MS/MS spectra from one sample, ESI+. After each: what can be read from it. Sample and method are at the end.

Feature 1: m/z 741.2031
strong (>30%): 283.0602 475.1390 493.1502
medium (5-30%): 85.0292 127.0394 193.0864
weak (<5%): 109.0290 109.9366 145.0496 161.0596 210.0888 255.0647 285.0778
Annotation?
C36H37O17+; most likely C36H36O17 as [M+H]+. No structure assigned. Confidence 0.99. Eluted at 363 s.
Peak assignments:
- 493.1502 C27H25O9+
- 475.1390 C27H23O8+
- 283.0602 C16H11O5+
- 255.0647 C15H11O4+
- 193.0864 C11H13O3+
- 161.0596 C10H9O2+
- 127.0394 C6H7O3+
- 109.0290 C6H5O2+
- 85.0292 C4H5O2+

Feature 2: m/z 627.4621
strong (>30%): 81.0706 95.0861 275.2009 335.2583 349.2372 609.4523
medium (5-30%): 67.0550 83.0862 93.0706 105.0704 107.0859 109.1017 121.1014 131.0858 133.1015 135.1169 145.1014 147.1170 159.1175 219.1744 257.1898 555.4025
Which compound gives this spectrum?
Ion formula probably C39H63O6+. Confidence 0.76. Eluted at 490 s.
Peak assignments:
- 609.4523 C39H61O5+
- 349.2372 C21H33O4+
- 335.2583 C21H35O3+
- 275.2009 C18H27O2+
- 257.1898 C18H25O+
- 219.1744 C15H23O+
- 159.1175 C12H15+
- 147.1170 C11H15+
- 145.1014 C11H13+
- 135.1169 C10H15+
- 133.1015 C10H13+
- 131.0858 C10H11+
- 121.1014 C9H13+
- 109.1017 C8H13+
- 107.0859 C8H11+
- 105.0704 C8H9+
- 95.0861 C7H11+
- 93.0706 C7H9+
- 83.0862 C6H11+
- 81.0706 C6H9+
- 67.0550 C5H7+

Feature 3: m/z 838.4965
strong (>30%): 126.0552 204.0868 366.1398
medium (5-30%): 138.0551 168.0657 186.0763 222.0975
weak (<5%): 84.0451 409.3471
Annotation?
The ion is C44H72NO14+. Confidence 0.94. Eluted at 313 s.
Peak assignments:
- 409.3471 C29H45O+
- 366.1398 C14H24NO10+
- 222.0975 C8H16NO6+
- 204.0868 C8H14NO5+
- 186.0763 C8H12NO4+
- 168.0657 C8H10NO3+
- 138.0551 C7H8NO2+
- 126.0552 C6H8NO2+

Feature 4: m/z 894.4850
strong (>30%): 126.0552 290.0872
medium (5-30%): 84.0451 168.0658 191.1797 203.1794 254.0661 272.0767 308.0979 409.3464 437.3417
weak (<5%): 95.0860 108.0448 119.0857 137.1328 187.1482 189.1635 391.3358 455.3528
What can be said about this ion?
The ion is C46H72NO16+. Likely class: Prenol lipids. Confidence 0.93. Eluted at 340 s.
Peak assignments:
- 437.3417 C30H45O2+
- 409.3464 C29H45O+
- 308.0979 C11H18NO9+
- 290.0872 C11H16NO8+
- 272.0767 C11H14NO7+
- 254.0661 C11H12NO6+
- 203.1794 C15H23+
- 191.1797 C14H23+
- 168.0658 C8H10NO3+
- 126.0552 C6H8NO2+
- 95.0860 C7H11+
- 84.0451 C4H6NO+

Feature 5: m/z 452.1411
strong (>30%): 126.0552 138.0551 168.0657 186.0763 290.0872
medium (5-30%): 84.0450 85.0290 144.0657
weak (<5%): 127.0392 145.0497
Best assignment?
The ion is C17H26NO13+. Likely class: Organooxygen compounds. Confidence 0.97. Eluted at 320 s.
Peak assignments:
- 290.0872 C11H16NO8+
- 186.0763 C8H12NO4+
- 168.0657 C8H10NO3+
- 144.0657 C6H10NO3+
- 138.0551 C7H8NO2+
- 127.0392 C6H7O3+
- 126.0552 C6H8NO2+
- 85.0290 C4H5O2+
- 84.0450 C4H6NO+

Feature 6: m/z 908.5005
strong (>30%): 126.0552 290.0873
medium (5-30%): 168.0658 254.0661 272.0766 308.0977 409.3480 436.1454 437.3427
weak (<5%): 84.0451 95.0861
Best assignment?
The ion is C47H74NO16+. Likely class: Prenol lipids. Confidence 0.94. Eluted at 339 s.
Peak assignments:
- 437.3427 C30H45O2+
- 436.1454 C17H26NO12+
- 409.3480 C29H45O+
- 308.0977 C11H18NO9+
- 290.0873 C11H16NO8+
- 272.0766 C11H14NO7+
- 254.0661 C11H12NO6+
- 168.0658 C8H10NO3+
- 126.0552 C6H8NO2+
- 95.0861 C7H11+
- 84.0451 C4H6NO+

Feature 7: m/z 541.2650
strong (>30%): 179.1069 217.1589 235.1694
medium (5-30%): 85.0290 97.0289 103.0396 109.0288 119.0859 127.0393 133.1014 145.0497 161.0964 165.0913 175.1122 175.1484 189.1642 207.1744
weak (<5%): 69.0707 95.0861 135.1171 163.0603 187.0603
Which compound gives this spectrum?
The ion is C27H41O11+. Likely class: Saccharolipids. Confidence 1.00. Eluted at 361 s.
Peak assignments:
- 235.1694 C15H23O2+
- 217.1589 C15H21O+
- 207.1744 C14H23O+
- 189.1642 C14H21+
- 179.1069 C11H15O2+
- 175.1484 C13H19+
- 175.1122 C12H15O+
- 165.0913 C10H13O2+
- 161.0964 C11H13O+
- 145.0497 C6H9O4+
- 133.1014 C10H13+
- 127.0393 C6H7O3+
- 119.0859 C9H11+
- 109.0288 C6H5O2+
- 103.0396 C4H7O3+
- 97.0289 C5H5O2+
- 95.0861 C7H11+
- 85.0290 C4H5O2+
- 69.0707 C5H9+

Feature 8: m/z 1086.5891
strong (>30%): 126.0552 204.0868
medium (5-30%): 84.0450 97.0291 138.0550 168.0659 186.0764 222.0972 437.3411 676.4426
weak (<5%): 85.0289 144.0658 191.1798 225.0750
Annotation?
C54H88NO21+; most likely C54H87NO21 as [M+H]+. No structure assigned. Confidence 0.90. Eluted at 332 s.
Peak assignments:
- 676.4426 C38H62NO9+
- 437.3411 C30H45O2+
- 222.0972 C8H16NO6+
- 204.0868 C8H14NO5+
- 186.0764 C8H12NO4+
- 168.0659 C8H10NO3+
- 138.0550 C7H8NO2+
- 126.0552 C6H8NO2+
- 97.0291 C5H5O2+
- 84.0450 C4H6NO+

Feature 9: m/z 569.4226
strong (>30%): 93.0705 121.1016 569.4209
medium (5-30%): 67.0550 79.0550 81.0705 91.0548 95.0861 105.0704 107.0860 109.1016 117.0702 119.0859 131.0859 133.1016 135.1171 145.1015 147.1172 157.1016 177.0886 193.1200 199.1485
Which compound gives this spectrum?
The ion is C36H57O5+. Confidence 0.94. Eluted at 489 s.
Peak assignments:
- 569.4209 C36H57O5+ (precursor)
- 199.1485 C15H19+
- 157.1016 C12H13+
- 147.1172 C11H15+
- 145.1015 C11H13+
- 135.1171 C10H15+
- 133.1016 C10H13+
- 131.0859 C10H11+
- 121.1016 C9H13+
- 119.0859 C9H11+
- 117.0702 C9H9+
- 109.1016 C8H13+
- 107.0860 C8H11+
- 105.0704 C8H9+
- 95.0861 C7H11+
- 93.0705 C7H9+
- 91.0548 C7H7+
- 81.0705 C6H9+
- 79.0550 C6H7+
- 67.0550 C5H7+

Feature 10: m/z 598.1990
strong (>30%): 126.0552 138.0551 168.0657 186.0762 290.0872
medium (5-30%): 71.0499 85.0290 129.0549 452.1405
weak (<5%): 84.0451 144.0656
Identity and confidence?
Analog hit: Glycan Le-A Trisaccharide | CC(=O)NC1C(O)OC(CO)C(OC2OC(C)C(O)C(O)C2O)C1OC1OC(CO)C(O)C(O)C1O | [M+H-H2O]+ | delta +86.0004 | +C3H2O3. 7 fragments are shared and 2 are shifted. Ion formula C23H36NO17+. The scaffold is a hypothesis. Eluted at 320 s.
Peak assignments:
- 452.1405 C17H26NO13+
- 290.0872 C11H16NO8+
- 186.0762 C8H12NO4+
- 168.0657 C8H10NO3+
- 144.0656 C6H10NO3+
- 138.0551 C7H8NO2+
- 126.0552 C6H8NO2+

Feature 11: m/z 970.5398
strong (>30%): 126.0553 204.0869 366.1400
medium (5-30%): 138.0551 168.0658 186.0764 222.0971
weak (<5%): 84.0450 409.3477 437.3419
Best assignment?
The ion is C49H80NO18+. Confidence 0.99. Eluted at 312 s.
Peak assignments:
- 366.1400 C14H24NO10+
- 222.0971 C8H16NO6+
- 204.0869 C8H14NO5+
- 186.0764 C8H12NO4+
- 168.0658 C8H10NO3+
- 138.0551 C7H8NO2+
- 126.0553 C6H8NO2+
- 84.0450 C4H6NO+

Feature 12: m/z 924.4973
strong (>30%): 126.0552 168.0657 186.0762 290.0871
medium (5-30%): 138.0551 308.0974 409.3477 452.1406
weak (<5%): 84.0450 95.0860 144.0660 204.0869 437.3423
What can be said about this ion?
The ion is C47H74NO17+. Likely class: Prenol lipids. Confidence 0.93. Eluted at 320 s.
Peak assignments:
- 452.1406 C17H26NO13+
- 409.3477 C29H45O+
- 308.0974 C11H18NO9+
- 290.0871 C11H16NO8+
- 186.0762 C8H12NO4+
- 168.0657 C8H10NO3+
- 138.0551 C7H8NO2+
- 126.0552 C6H8NO2+

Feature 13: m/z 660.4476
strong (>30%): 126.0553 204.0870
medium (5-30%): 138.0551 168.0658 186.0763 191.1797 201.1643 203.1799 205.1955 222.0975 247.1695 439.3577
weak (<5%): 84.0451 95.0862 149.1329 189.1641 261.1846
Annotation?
C38H62NO8+; most likely C38H61NO8 as [M+H]+. No structure assigned. Confidence 0.90. Eluted at 360 s.
Candidates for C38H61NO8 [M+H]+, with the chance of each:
- Aridanin, CC(=O)NC1C(OC2CCC3(C)C(CCC4(C)C3CC=C3C5CC(C)(C)CCC5(C(=O)O)CCC34C)C2(C)C)OC(CO)C(O)C1O (0.18)
- CC(=O)NC1C(OC2CCC3(C)C(CCC4(C)C3CC=C3C5C(C)C(C)CCC5(C(=O)O)CCC34C)C2(C)C)OC(CO)C(O)C1O (0.15)
- other (0.67)
Peak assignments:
- 439.3577 C30H47O2+
- 247.1695 C16H23O2+
- 222.0975 C8H16NO6+
- 205.1955 C15H25+
- 204.0870 C8H14NO5+
- 203.1799 C15H23+
- 201.1643 C15H21+
- 191.1797 C14H23+
- 186.0763 C8H12NO4+
- 168.0658 C8H10NO3+
- 138.0551 C7H8NO2+
- 126.0553 C6H8NO2+
- 84.0451 C4H6NO+

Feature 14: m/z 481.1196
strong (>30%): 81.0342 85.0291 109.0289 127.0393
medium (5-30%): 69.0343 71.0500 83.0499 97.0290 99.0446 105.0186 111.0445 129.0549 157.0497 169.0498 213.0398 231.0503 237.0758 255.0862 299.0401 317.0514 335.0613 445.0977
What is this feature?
Ion formula probably C18H25O15+. Confidence 0.78. Eluted at 359 s.
Peak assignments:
- 445.0977 C18H21O13+
- 335.0613 C12H15O11+
- 317.0514 C12H13O10+
- 299.0401 C12H11O9+
- 255.0862 C12H15O6+
- 237.0758 C12H13O5+
- 231.0503 C9H11O7+
- 213.0398 C9H9O6+
- 169.0498 C8H9O4+
- 157.0497 C7H9O4+
- 129.0549 C6H9O3+
- 127.0393 C6H7O3+
- 111.0445 C6H7O2+
- 109.0289 C6H5O2+
- 105.0186 C3H5O4+
- 99.0446 C5H7O2+
- 97.0290 C5H5O2+
- 85.0291 C4H5O2+
- 83.0499 C5H7O+
- 81.0342 C5H5O+
- 71.0500 C4H7O+
- 69.0343 C4H5O+

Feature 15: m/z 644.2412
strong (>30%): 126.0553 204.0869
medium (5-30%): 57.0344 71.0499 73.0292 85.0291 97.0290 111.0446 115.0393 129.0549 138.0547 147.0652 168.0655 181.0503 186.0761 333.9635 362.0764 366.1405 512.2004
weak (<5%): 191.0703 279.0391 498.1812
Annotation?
The ion is C25H42NO18+. Likely class: Organooxygen compounds. Confidence 0.99. Eluted at 313 s.
Peak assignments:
- 498.1812 C19H32NO14+
- 366.1405 C14H24NO10+
- 204.0869 C8H14NO5+
- 191.0703 C11H11O3+
- 186.0761 C8H12NO4+
- 181.0503 C9H9O4+
- 168.0655 C8H10NO3+
- 147.0652 C6H11O4+
- 138.0547 C7H8NO2+
- 129.0549 C6H9O3+
- 126.0553 C6H8NO2+
- 115.0393 C5H7O3+
- 111.0446 C6H7O2+
- 97.0290 C5H5O2+
- 85.0291 C4H5O2+
- 73.0292 C3H5O2+
- 71.0499 C4H7O+
- 57.0344 C3H5O+

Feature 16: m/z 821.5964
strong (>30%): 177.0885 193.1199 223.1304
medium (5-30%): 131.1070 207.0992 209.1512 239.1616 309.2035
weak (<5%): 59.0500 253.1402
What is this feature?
Unassigned. Eluted at 483 s.

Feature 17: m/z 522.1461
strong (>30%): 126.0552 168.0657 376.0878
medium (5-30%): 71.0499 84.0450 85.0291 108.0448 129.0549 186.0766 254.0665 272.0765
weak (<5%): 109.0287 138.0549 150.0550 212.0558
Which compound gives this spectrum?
Level 4: C20H28NO15+. Eluted at 353 s.
Peak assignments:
- 376.0878 C14H18NO11+
- 272.0765 C11H14NO7+
- 254.0665 C11H12NO6+
- 186.0766 C8H12NO4+
- 168.0657 C8H10NO3+
- 129.0549 C6H9O3+
- 126.0552 C6H8NO2+
- 108.0448 C6H6NO+
- 85.0291 C4H5O2+
- 84.0450 C4H6NO+
- 71.0499 C4H7O+

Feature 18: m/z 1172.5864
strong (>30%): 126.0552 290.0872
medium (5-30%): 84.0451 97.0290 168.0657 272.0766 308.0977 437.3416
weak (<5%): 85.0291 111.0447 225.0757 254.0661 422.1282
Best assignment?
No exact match. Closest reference: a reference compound, CC(O)=NC1C(OC2CCC3(C)C(CCC4(C)C3CC=C3C5CC(C)(C)CCC5(C(=O)OC5OC(CO)C(O)C(O)C5O)CCC34C)C2(C)C)OC(COC2OCC(O)C(O)C2OC2OCC(O)C(O)C2O)C(O)C1O ([M+H]+ 1086.5843), shifted by +86.0004 (+C3H2O3). (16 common, 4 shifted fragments) Likely C57H89NO24, observed as [M+H]+. The link is tentative. Eluted at 339 s.
Peak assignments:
- 308.0977 C11H18NO9+
- 290.0872 C11H16NO8+
- 272.0766 C11H14NO7+
- 254.0661 C11H12NO6+
- 168.0657 C8H10NO3+
- 126.0552 C6H8NO2+
- 97.0290 C5H5O2+
- 85.0291 C4H5O2+
- 84.0451 C4H6NO+

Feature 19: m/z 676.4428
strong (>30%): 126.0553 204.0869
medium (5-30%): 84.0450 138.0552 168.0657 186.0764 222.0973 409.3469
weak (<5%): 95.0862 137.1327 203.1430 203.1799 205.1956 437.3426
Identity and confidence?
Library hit: 3-[(2-Acetamido-2-deoxyhexopyranosyl)oxy]-16-hydroxyolean-12-en-28-oic acid; C38H61NO9; [M+H]+; CC(O)=NC1C(OC2CCC3(C)C(CCC4(C)C3CC=C3C5CC(C)(C)CCC5(C(=O)O)C(O)CC34C)C2(C)C)OC(CO)C(O)C1O. Class: Prenol lipids. Eluted at 333 s.
Peak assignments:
- 437.3426 C30H45O2+
- 409.3469 C29H45O+
- 222.0973 C8H16NO6+ (*OC1OC(CO)C(O)C(O)C1N=C(C)O)
- 205.1956 C15H25+
- 204.0869 C8H14NO5+ (*C1OC(CO)C(O)C(O)C1N=C(C)O)
- 186.0764 C8H12NO4+
- 168.0657 C8H10NO3+
- 138.0552 C7H8NO2+
- 126.0553 C6H8NO2+

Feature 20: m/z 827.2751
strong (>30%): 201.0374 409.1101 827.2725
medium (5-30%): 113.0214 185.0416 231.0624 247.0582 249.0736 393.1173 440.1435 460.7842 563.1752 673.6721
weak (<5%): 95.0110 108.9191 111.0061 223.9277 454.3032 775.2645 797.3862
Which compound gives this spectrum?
C39H48NaO18+; most likely C39H48O18 as [M+Na]+. No structure assigned. Likely class: Lignan glycosides. Confidence 0.94. Eluted at 315 s.
Peak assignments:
- 827.2725 C39H48NaO18+ (precursor)
- 440.1435 C22H25NaO8+•
- 409.1101 C17H22NaO10+
- 249.0736 C11H14NaO5+
- 247.0582 C11H12NaO5+
- 231.0624 C11H12NaO4+
- 201.0374 C6H10NaO6+
- 185.0416 C6H10NaO5+
- 113.0214 C3H6NaO3+
- 111.0061 C3H4NaO3+
- 95.0110 C3H4NaO2+

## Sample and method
Sample origin: Mucuna pruriens
MS platform: Orbitrap Fusion
Run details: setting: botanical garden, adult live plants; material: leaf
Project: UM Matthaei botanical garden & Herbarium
Tags: Plant peptides
